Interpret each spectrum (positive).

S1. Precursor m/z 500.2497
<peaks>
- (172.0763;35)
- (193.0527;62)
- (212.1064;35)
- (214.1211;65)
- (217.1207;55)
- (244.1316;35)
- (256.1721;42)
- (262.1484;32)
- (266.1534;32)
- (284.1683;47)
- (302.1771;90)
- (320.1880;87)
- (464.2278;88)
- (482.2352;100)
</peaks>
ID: Ion C24H38NO10+, likely [M+H]+ of C24H37NO10; structure open. Confidence 0.93. Observed at 1.9 min.
Peak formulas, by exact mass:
172.0763 = C11H10NO+
212.1064 = C14H14NO+
214.1211 = C14H16NO+
217.1207 = C14H17O2+
244.1316 = C15H18NO2+
256.1721 = C17H22NO+
266.1534 = C18H20NO+
284.1683 = C11H26NO7+
302.1771 = C18H24NO3+ loss of C6H14O7
320.1880 = C18H26NO4+ loss of C6H12O6
464.2278 = C24H34NO8+ loss of 2 H2O
482.2352 = C24H36NO9+ loss of H2O

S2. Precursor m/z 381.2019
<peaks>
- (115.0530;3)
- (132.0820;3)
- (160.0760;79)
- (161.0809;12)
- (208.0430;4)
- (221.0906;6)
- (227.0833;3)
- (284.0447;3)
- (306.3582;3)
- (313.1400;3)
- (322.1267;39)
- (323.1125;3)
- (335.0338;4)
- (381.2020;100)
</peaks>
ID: Ion formula C19H29N2O6+; adduct and structure open. Confidence 0.98. Observed at 0.7 min.
Possible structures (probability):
C[N+](C)(C)CCc1c[nH]c2ccc(OC3OC(CO)C(O)C(O)C3O)cc12 as [M]+, p=0.16
CCN(C)CCc1c[nH]c2ccc(OC3OC(CO)C(O)C(O)C3O)cc12 as [M+H]+, p=0.14
CC(C)NCCc1c[nH]c2ccc(OC3OC(CO)C(O)C(O)C3O)cc12 as [M+H]+ (in silico), p=0.05
CCN(C)CCc1c[nH]c2cc(OC3OC(CO)C(O)C(O)C3O)ccc12 as [M+H]+, p=0.04
other, p=0.61
Peak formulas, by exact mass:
160.0760 = C10H10NO+
221.0906 = C11H13N2O3+ loss of C8H16O3
322.1267 = C16H20NO6+ loss of C3H9N
381.2020 = C19H29N2O6+ (precursor)

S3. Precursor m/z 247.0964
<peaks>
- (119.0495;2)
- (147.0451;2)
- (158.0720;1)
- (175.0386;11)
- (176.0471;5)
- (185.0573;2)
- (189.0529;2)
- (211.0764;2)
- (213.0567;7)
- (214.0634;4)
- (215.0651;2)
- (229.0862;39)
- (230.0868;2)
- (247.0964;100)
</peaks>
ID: Formula C14H14O4, ion [M+H]+. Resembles Marmesin (CC(C)(O)C1Cc2cc3ccc(=O)oc3cc2O1) but not peak for peak; possibly an isomer. The spectrum does not separate it from Aegelinol (CC1(C)Oc2cc3oc(=O)ccc3cc2CC1O). Observed at 3.1 min.
Peak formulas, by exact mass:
119.0495 = C8H7O+ loss of C6H8O3
147.0451 = C9H7O2+ loss of C5H8O2
175.0386 = C10H7O3+ loss of C4H8O
211.0764 = C14H11O2+ loss of 2 H2O
213.0567 = C13H9O3+ loss of CH6O
229.0862 = C14H13O3+ loss of H2O
247.0964 = C14H15O4+ (precursor)

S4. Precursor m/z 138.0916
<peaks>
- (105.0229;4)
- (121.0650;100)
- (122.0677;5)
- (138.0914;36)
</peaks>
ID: Ion formula C8H12NO+; adduct and structure open. Confidence 1.00. Observed at 0.5 min.
Peak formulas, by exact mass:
121.0650 = C8H9O+ loss of NH3
138.0914 = C8H12NO+ (precursor)

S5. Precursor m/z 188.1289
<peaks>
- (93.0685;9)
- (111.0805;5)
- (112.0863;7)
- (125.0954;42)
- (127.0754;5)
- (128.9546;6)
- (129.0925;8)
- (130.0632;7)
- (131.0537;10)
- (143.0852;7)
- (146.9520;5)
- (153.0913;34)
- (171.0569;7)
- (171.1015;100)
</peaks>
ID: Ion formula C9H18NO3+; adduct and structure open. Confidence 0.96. Observed at 1.9 min.
Peak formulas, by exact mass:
93.0685 = C7H9+ loss of C2H9NO3
111.0805 = C7H11O+ loss of C2H7NO2
125.0954 = C8H13O+ loss of CH5NO2
127.0754 = C7H11O2+ loss of C2H7NO
129.0925 = C7H13O2+ loss of C2H5NO
153.0913 = C9H13O2+ loss of H2O + NH3
171.1015 = C9H15O3+ loss of NH3

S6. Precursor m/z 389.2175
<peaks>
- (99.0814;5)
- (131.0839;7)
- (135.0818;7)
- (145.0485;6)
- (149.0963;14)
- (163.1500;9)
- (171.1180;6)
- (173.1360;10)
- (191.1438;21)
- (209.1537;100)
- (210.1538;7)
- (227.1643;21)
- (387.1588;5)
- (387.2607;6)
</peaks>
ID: Ion C19H33O8+, likely [M+H]+ of C19H32O8; structure open. Confidence 0.93. Observed at 2.1 min.
Peak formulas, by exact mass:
99.0814 = C6H11O+
135.0818 = C9H11O+
145.0485 = C6H9O4+
149.0963 = C10H13O+
171.1180 = C13H15+
191.1438 = C13H19O+ loss of C6H14O7
209.1537 = C13H21O2+ loss of C6H12O6
227.1643 = C13H23O3+ loss of C6H10O5

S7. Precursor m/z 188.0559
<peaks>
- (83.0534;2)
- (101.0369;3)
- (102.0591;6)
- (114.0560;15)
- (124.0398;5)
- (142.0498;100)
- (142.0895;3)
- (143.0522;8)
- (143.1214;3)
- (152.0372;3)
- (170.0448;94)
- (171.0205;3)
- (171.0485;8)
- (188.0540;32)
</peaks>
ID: Ion formula C7H10NO5+; adduct and structure open. Likely class: Carboxylic acids and derivatives. Confidence 1.00. Observed at 0.4 min.
Possible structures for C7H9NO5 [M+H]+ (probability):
Macpca, O=C(O)CC(=O)NC1(C(=O)O)CC1, p=0.25
other, p=0.75
Peak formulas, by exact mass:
114.0560 = C5H8NO2+ loss of C2H2O3
124.0398 = C6H6NO2+ loss of CH2O2 + H2O
142.0498 = C6H8NO3+ loss of CH2O2
170.0448 = C7H8NO4+ loss of H2O
188.0540 = C7H10NO5+ (precursor)

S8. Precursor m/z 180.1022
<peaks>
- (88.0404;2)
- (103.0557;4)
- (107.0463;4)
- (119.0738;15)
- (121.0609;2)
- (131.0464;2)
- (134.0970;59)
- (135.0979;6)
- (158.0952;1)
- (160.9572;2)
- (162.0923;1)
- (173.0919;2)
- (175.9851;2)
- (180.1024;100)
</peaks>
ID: Ion C10H14NO2+, likely [M+H]+ of C10H13NO2; structure open. Confidence 0.95. Observed at 0.9 min.
Possible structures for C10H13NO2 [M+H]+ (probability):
N-Methylphenylalanine, CNC(Cc1ccccc1)C(=O)O, p=0.45
other, p=0.55
Peak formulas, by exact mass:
103.0557 = C8H7+ loss of C2H7NO2
134.0970 = C9H12N+ loss of CH2O2
180.1024 = C10H14NO2+ (precursor)

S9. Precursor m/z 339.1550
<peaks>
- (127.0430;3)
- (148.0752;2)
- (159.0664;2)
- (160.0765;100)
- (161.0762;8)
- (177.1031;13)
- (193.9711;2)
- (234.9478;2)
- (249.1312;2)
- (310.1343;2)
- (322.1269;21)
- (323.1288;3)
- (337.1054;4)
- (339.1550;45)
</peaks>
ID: Ion C16H23N2O6+, likely [M+H]+ of C16H22N2O6; structure open. Confidence 0.96. Observed at 0.5 min.
Possible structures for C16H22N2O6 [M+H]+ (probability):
NCCc1c[nH]c2ccc(OC3OC(CO)C(O)C(O)C3O)cc12 (in silico), p=0.09
NCCc1cn(C2CC(O)C(O)C(O)(CO)O2)c2ccc(O)cc12, p=0.03
NCCc1c[nH]c2cc(OC3OC(CO)C(O)C(O)C3O)ccc12 (in silico), p=0.03
other, p=0.85
Peak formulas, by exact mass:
160.0765 = C10H10NO+ loss of C6H13NO5
177.1031 = C10H13N2O+ loss of C6H10O5
322.1269 = C16H20NO6+ loss of NH3
339.1550 = C16H23N2O6+ (precursor)

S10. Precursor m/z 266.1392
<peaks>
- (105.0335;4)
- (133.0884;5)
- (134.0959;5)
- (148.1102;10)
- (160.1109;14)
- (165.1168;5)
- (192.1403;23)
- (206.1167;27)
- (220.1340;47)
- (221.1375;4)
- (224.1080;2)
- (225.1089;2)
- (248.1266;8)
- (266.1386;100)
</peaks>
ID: Ion formula C14H20NO4+; adduct and structure open. Confidence 1.00. Observed at 3.0 min.
Peak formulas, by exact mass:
105.0335 = C7H5O+ loss of C7H15NO3
134.0959 = C9H12N+ loss of C5H8O4
160.1109 = C11H14N+ loss of C3H6O4
206.1167 = C12H16NO2+ loss of C2H4O2
220.1340 = C13H18NO2+ loss of CH2O2
248.1266 = C14H18NO3+ loss of H2O
266.1386 = C14H20NO4+ (precursor)

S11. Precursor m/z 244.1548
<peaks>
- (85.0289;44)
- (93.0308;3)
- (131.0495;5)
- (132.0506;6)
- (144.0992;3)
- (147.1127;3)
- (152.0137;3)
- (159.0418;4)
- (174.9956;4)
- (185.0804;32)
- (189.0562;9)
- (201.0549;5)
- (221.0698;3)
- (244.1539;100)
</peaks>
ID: Ion formula C12H22NO4+; adduct and structure open. Confidence 0.99. Observed at 1.4 min.
Peak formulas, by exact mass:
85.0289 = C4H5O2+ loss of C8H17NO2
131.0495 = C9H7O+ loss of C3H15NO3
185.0804 = C9H13O4+ loss of C3H9N
244.1539 = C12H22NO4+ (precursor)

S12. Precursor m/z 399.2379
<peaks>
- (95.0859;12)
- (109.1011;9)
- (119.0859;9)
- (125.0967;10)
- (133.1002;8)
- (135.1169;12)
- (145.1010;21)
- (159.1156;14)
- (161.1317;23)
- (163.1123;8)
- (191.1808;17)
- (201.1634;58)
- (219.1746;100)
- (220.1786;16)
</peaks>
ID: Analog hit: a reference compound | CC1=C(CCC(C)OC2OC(CO)C(O)C(O)C2O)C(C)(C)CC(=O)C1 | [M+H]+ | delta +26.0157 | +C2H2. That gives C21H34O7 ([M+H]+). Likely change: C2H2 more (two carbons and a double bond). The scaffold is a hypothesis. Observed at 2.4 min.
Peak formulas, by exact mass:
95.0859 = C7H11+
109.1011 = C8H13+
119.0859 = C9H11+
125.0967 = C8H13O+
133.1002 = C10H13+
135.1169 = C10H15+
145.1010 = C11H13+
159.1156 = C12H15+
161.1317 = C12H17+
163.1123 = C11H15O+
191.1808 = C14H23+
201.1634 = C15H21+ loss of C6H14O7
219.1746 = C15H23O+ loss of C6H12O6

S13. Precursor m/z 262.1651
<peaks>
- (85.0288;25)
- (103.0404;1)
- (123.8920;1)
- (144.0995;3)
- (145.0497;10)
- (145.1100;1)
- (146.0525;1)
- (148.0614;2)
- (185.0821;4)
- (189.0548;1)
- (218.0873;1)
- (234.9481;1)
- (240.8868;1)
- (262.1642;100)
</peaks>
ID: Ion formula C12H24NO5+; adduct and structure open. Confidence 1.00. Observed at 0.6 min.
Peak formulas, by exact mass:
85.0288 = C4H5O2+ loss of C8H19NO3
145.0497 = C6H9O4+ loss of C6H15NO
148.0614 = C5H10NO4+ loss of C7H14O
185.0821 = C9H13O4+ loss of C3H11NO
262.1642 = C12H24NO5+ (precursor)

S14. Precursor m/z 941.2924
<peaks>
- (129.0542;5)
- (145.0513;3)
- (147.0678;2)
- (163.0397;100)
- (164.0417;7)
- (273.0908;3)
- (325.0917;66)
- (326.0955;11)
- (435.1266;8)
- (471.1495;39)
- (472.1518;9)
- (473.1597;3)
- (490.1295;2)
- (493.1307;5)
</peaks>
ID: Ion formula C42H53O24+; adduct and structure open. Confidence 0.92. Observed at 1.6 min.
Possible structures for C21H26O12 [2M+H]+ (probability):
CC1OC(OCC2OC(Oc3ccc4ccc(=O)oc4c3)C(O)C(O)C2O)C(O)C(O)C1O, p=0.30
other, p=0.70
Peak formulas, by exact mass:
129.0542 = C6H9O3+
163.0397 = C9H7O3+
325.0917 = C15H17O8+
471.1495 = C21H27O12+

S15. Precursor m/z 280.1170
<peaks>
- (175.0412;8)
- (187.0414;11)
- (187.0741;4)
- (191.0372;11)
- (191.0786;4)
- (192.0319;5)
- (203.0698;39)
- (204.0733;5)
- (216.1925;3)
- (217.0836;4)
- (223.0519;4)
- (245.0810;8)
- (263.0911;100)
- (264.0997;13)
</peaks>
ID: Ion formula C14H18NO5+; adduct and structure open. Confidence 1.00. Observed at 2.7 min.
Peak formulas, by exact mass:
187.0741 = C12H11O2+ loss of C2H7NO3
203.0698 = C12H11O3+ loss of C2H7NO2
245.0810 = C14H13O4+ loss of H2O + NH3
263.0911 = C14H15O5+ loss of NH3

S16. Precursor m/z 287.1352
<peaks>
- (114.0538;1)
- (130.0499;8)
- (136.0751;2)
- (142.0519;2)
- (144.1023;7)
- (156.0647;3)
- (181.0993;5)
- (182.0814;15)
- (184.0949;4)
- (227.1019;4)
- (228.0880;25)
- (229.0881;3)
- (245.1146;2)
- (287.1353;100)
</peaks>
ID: Ion C11H19N4O5+, likely [M+H]+ of C11H18N4O5; structure open. Likely class: Carboxylic acids and derivatives. Confidence 0.95. Observed at 0.4 min.
Possible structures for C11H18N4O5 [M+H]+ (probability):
NC(N)=NCCCC(C(=O)O)N1C(=O)CCC1C(=O)O, p=0.08
NC(N)=NCCCC(C(=O)O)N1CC(C(=O)O)CC1=O, p=0.08
other, p=0.84
Peak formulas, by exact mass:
130.0499 = C5H8NO3+ loss of C6H11N3O2
136.0751 = C8H10NO+ loss of C3H9N3O4
144.1023 = C7H14NO2+ loss of C4H5N3O3
156.0647 = C7H10NO3+ loss of C4H9N3O2
182.0814 = C9H12NO3+ loss of C2H7N3O2
227.1019 = C10H15N2O4+ loss of CH4N2O
228.0880 = C10H14NO5+ loss of CH5N3
245.1146 = C10H17N2O5+ loss of CH2N2
287.1353 = C11H19N4O5+ (precursor)

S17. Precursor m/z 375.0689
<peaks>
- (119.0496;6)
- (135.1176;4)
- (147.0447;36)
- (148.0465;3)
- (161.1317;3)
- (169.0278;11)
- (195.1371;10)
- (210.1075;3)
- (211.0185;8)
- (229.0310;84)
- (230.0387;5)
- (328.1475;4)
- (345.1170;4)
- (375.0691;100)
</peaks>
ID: Ion C16H16NaO9+, likely [M+Na]+ of C16H16O9; structure open. Confidence 0.94. Observed at 2.9 min.
Possible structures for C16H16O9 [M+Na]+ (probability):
COC(=O)C(CC(=O)O)C(OC(=O)C=Cc1ccc(O)cc1)C(=O)O (in silico), p=0.10
COC(=O)CC(C(=O)O)C(OC(=O)C=Cc1ccc(O)cc1)C(=O)O, p=0.09
other, p=0.81
Peak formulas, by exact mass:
119.0496 = C8H7O+
147.0447 = C9H7O2+
229.0310 = C7H10NaO7+ loss of C9H6O2
375.0691 = C16H16NaO9+ (precursor)

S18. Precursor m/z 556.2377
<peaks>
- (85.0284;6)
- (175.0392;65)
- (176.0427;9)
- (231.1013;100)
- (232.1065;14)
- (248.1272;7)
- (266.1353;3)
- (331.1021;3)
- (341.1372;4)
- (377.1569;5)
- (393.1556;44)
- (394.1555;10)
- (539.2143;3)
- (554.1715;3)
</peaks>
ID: Ion C26H38NO12+, likely [M+NH4]+ of C26H34O12; structure open. Confidence 0.93. Observed at 2.8 min.
Possible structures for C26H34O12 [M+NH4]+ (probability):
CC(C)=CCc1c(OC2OC(COC3OC(C)C(O)C(O)C3O)C(O)C(O)C2O)ccc2ccc(=O)oc12 (in silico), p=0.15
CC(C)=CCc1cc2ccc(=O)oc2cc1OC1OC(COC2OC(C)C(O)C(O)C2O)C(O)C(O)C1O (in silico), p=0.05
other, p=0.80
Peak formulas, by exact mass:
85.0284 = C4H5O2+
175.0392 = C10H7O3+
231.1013 = C14H15O3+
248.1272 = C14H18NO3+
377.1569 = C20H25O7+ loss of C6H13NO5
393.1556 = C20H25O8+ loss of C6H13NO4

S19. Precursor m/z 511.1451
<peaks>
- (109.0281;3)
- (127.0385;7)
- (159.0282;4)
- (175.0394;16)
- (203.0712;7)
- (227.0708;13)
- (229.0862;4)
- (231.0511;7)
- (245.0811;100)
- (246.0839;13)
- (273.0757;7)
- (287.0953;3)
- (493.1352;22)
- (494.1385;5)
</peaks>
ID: Ion C23H27O13+, likely [M+H]+ of C23H26O13; structure open. Confidence 0.96. Observed at 2.9 min.
Possible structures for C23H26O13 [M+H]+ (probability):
CC1(C)Oc2ccc3ccc(=O)oc3c2C(O)C1OC1OC(COC(=O)CC(=O)O)C(O)C(O)C1O (in silico), p=0.14
other, p=0.86
Peak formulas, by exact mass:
127.0385 = C6H7O3+
159.0282 = C6H7O5+
175.0394 = C10H7O3+
203.0712 = C12H11O3+
227.0708 = C14H11O3+
229.0862 = C14H13O3+
231.0511 = C9H11O7+
245.0811 = C14H13O4+
273.0757 = C15H13O5+
493.1352 = C23H25O12+ loss of H2O

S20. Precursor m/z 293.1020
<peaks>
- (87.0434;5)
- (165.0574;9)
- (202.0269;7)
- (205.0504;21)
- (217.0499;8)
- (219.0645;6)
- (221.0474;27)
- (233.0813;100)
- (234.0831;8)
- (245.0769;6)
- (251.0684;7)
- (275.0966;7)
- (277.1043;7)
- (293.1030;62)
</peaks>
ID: Ion C15H17O6+, likely [M+H]+ of C15H16O6; structure open. Confidence 0.95. Observed at 3.3 min.
Possible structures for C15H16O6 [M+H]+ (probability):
Grandmarin, COc1cc2c(c3oc(=O)ccc13)C(O)C(O)C(C)(C)O2, p=0.32
other, p=0.68
Peak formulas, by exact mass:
87.0434 = C4H7O2+
205.0504 = C11H9O4+ loss of C4H8O2
217.0499 = C12H9O4+ loss of C3H8O2
219.0645 = C12H11O4+ loss of C3H6O2
233.0813 = C13H13O4+ loss of C2H4O2
293.1030 = C15H17O6+ (precursor)

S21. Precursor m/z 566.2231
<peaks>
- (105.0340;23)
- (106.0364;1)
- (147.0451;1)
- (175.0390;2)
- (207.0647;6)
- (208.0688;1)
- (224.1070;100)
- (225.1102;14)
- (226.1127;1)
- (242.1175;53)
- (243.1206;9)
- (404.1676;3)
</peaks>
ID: Ion formula C27H36NO12+; adduct and structure open. Confidence 0.92. Observed at 2.3 min.
Peak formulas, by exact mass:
105.0340 = C7H5O+
207.0647 = C11H11O4+
224.1070 = C15H14NO+
242.1175 = C15H16NO2+

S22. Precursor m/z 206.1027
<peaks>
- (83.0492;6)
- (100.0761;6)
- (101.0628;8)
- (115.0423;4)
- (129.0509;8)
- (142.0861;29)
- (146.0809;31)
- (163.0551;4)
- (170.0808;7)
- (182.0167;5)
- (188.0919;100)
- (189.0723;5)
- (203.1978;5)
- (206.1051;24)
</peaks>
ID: Ion C8H16NO5+, likely [M+H]+ of C8H15NO5; structure open. Confidence 0.95. Observed at 0.4 min.
Peak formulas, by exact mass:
83.0492 = C5H7O+ loss of C3H9NO4
100.0761 = C5H10NO+ loss of C3H6O4
142.0861 = C7H12NO2+ loss of CH2O2 + H2O
146.0809 = C6H12NO3+ loss of C2H4O2
170.0808 = C8H12NO3+ loss of 2 H2O
188.0919 = C8H14NO4+ loss of H2O

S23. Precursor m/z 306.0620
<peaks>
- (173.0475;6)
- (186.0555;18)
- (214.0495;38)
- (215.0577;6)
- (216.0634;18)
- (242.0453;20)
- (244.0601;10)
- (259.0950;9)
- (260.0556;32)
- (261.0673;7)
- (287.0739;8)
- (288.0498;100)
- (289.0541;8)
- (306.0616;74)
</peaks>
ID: Ion C14H12NO7+, likely [M+H]+ of C14H11NO7; structure open. Confidence 0.84. Observed at 2.0 min.
Possible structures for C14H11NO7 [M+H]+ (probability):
2-[(8-methoxy-2-oxochromen-3-yl)amino]but-2-enedioic acid, COc1cccc2cc(NC(=CC(=O)O)C(=O)O)c(=O)oc12, p=0.08
2-[(6-methoxy-2-oxochromen-3-yl)amino]but-2-enedioic acid, COc1ccc2oc(=O)c(NC(=CC(=O)O)C(=O)O)cc2c1, p=0.03
other, p=0.89
Peak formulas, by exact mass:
186.0555 = C11H8NO2+ loss of C3H4O5
214.0495 = C12H8NO3+ loss of C2H4O4
242.0453 = C13H8NO4+ loss of CH2O2 + H2O
244.0601 = C13H10NO4+ loss of CH2O3
260.0556 = C13H10NO5+ loss of CH2O2
288.0498 = C14H10NO6+ loss of H2O
306.0616 = C14H12NO7+ (precursor)

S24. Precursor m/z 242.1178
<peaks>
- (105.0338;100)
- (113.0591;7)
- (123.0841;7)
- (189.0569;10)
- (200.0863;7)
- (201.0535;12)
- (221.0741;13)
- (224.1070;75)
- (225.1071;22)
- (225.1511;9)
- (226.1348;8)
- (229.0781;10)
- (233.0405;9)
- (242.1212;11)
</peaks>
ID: Ion formula C15H16NO2+; adduct and structure open. Possibly formed in the source. Confidence 0.91. Observed at 2.3 min.
Peak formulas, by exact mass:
105.0338 = C7H5O+ loss of C8H11NO
113.0591 = C6H9O2+ loss of C9H7N
224.1070 = C15H14NO+ loss of H2O

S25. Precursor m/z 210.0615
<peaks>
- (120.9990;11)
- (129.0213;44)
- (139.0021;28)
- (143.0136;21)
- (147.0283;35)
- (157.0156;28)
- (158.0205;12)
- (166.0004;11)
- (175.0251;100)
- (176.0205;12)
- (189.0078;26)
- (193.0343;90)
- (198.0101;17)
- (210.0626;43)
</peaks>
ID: Ion formula C6H12NO7+; adduct and structure open. Confidence 0.91. Observed at 0.4 min.
Peak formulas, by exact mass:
147.0283 = C5H7O5+ loss of CH5NO2
175.0251 = C6H7O6+ loss of H2O + NH3
176.0205 = C5H6NO6+ loss of CH6O
193.0343 = C6H9O7+ loss of NH3
210.0626 = C6H12NO7+ (precursor)

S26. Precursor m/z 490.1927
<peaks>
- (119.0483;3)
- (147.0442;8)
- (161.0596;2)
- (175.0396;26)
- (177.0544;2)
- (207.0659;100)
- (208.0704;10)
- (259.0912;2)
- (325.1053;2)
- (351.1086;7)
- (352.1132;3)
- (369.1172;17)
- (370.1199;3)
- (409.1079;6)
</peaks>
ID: Ion C21H32NO12+, likely [M+NH4]+ of C21H28O12; structure open. Confidence 0.97. Observed at 2.8 min.
Possible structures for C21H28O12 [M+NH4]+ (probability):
COc1cc(C=CC(=O)OCC2OC(OC(C)(C)C(=O)O)C(O)C(O)C2O)cc(OC)c1O, p=0.43
other, p=0.57
Peak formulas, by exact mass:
147.0442 = C9H7O2+
175.0396 = C10H7O3+
207.0659 = C11H11O4+
369.1172 = C17H21O9+ loss of C4H11NO3

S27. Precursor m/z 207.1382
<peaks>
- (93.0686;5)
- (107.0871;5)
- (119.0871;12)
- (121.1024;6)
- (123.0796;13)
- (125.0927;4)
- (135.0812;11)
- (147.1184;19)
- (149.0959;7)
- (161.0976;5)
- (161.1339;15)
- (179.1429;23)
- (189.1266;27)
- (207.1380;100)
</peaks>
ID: Ion formula C13H19O2+; adduct and structure open. Possibly formed in the source. Confidence 1.00. Observed at 2.2 min.
Peak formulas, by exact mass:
93.0686 = C7H9+ loss of C6H10O2
119.0871 = C9H11+ loss of C4H8O2
121.1024 = C9H13+ loss of C4H6O2
123.0796 = C8H11O+ loss of C5H8O
135.0812 = C9H11O+ loss of C4H8O
147.1184 = C11H15+ loss of C2H4O2
149.0959 = C10H13O+ loss of C3H6O
161.0976 = C11H13O+ loss of C2H6O
161.1339 = C12H17+ loss of CH2O2
179.1429 = C12H19O+ loss of CO
189.1266 = C13H17O+ loss of H2O
207.1380 = C13H19O2+ (precursor)

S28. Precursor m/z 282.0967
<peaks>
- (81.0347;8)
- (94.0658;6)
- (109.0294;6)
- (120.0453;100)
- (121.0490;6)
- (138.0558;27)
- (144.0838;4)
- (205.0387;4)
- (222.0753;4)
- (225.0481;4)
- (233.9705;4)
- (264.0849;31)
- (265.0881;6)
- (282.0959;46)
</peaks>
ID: Ion formula C13H16NO6+; adduct and structure open. Confidence 1.00. Observed at 2.0 min.
Peak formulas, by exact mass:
81.0347 = C5H5O+
94.0658 = C6H8N+ loss of C7H8O6
109.0294 = C6H5O2+ loss of C7H11NO4
120.0453 = C7H6NO+ loss of C6H10O5
138.0558 = C7H8NO2+ loss of C6H8O4
264.0849 = C13H14NO5+ loss of H2O
282.0959 = C13H16NO6+ (precursor)

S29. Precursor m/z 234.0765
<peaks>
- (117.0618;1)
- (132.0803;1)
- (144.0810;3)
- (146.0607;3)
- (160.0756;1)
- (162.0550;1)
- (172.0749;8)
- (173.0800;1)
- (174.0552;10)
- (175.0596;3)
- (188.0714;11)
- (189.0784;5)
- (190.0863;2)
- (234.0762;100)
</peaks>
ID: Ion C12H12NO4+, likely [M+H]+ of C12H11NO4; structure open. Confidence 0.96. Observed at 1.3 min.
Peak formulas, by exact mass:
132.0803 = C9H10N+ loss of C3H2O4
144.0810 = C10H10N+ loss of C2H2O4
146.0607 = C9H8NO+ loss of C3H4O3
160.0756 = C10H10NO+ loss of C2H2O3
162.0550 = C9H8NO2+ loss of C3H4O2
172.0749 = C11H10NO+ loss of CH2O3
174.0552 = C10H8NO2+ loss of C2H4O2
188.0714 = C11H10NO2+ loss of CH2O2
190.0863 = C11H12NO2+ loss of CO2
234.0762 = C12H12NO4+ (precursor)

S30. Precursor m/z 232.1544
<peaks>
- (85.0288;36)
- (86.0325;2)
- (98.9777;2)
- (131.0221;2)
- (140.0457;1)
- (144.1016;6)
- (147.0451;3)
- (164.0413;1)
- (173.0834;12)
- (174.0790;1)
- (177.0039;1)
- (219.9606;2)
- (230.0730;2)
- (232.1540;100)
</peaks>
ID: Ion formula C11H22NO4+; adduct and structure open. Confidence 0.99. Observed at 1.1 min.
Peak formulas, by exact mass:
85.0288 = C4H5O2+ loss of C7H17NO2
144.1016 = C7H14NO2+ loss of C4H8O2
232.1540 = C11H22NO4+ (precursor)

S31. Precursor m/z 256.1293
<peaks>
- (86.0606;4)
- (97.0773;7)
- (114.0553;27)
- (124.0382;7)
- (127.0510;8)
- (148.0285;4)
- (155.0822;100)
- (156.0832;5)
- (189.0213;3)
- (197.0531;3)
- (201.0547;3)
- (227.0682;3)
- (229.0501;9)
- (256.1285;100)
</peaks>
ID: Ion formula C11H18N3O4+; adduct and structure open. Confidence 0.96. Observed at 0.4 min.
Peak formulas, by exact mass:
97.0773 = C5H9N2+ loss of C6H9NO4
114.0553 = C5H8NO2+ loss of C6H10N2O2
124.0382 = C6H6NO2+ loss of C5H12N2O2
127.0510 = C5H7N2O2+ loss of C6H11NO2
155.0822 = C7H11N2O2+ loss of C4H7NO2
256.1285 = C11H18N3O4+ (precursor)

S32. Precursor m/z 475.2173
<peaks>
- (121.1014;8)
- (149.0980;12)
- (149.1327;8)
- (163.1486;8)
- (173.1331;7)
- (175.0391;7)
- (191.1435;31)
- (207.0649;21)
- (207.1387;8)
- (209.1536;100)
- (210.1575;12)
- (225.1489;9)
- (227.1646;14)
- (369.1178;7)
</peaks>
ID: Ion C22H35O11+, likely [M+H]+ of C22H34O11; structure open. Confidence 0.93. Observed at 2.5 min.
Peak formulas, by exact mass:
121.1014 = C9H13+
149.1327 = C11H17+
163.1486 = C12H19+
173.1331 = C13H17+
175.0391 = C10H7O3+
191.1435 = C13H19O+
207.0649 = C11H11O4+
207.1387 = C13H19O2+
209.1536 = C13H21O2+
225.1489 = C13H21O3+
227.1646 = C13H23O3+

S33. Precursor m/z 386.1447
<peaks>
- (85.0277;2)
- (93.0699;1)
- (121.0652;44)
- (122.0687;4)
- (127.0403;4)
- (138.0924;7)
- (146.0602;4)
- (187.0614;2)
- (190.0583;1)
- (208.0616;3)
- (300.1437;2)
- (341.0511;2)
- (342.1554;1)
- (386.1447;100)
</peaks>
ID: Ion C17H24NO9+, likely [M+H]+ of C17H23NO9; structure open. Confidence 0.93. Observed at 1.1 min.
Possible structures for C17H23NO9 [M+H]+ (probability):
NCCc1ccc(OC2OC(COC(=O)CC(=O)O)C(O)C(O)C2O)cc1 (in silico), p=0.20
other, p=0.80
Peak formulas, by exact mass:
121.0652 = C8H9O+
127.0403 = C6H7O3+
138.0924 = C8H12NO+
146.0602 = C9H8NO+
187.0614 = C8H11O5+ loss of C9H13NO4
208.0616 = C10H10NO4+ loss of C7H14O5
300.1437 = C14H22NO6+ loss of C3H2O3
386.1447 = C17H24NO9+ (precursor)

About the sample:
Sample origin: Citrus sinensis
Instrument: maXis 4G
Preparation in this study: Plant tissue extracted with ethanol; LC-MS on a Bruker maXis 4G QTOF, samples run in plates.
Run details: genotype: rootstock: Swingle; hlb disease rating: 3; strain: Valencia; material: Leaf
Data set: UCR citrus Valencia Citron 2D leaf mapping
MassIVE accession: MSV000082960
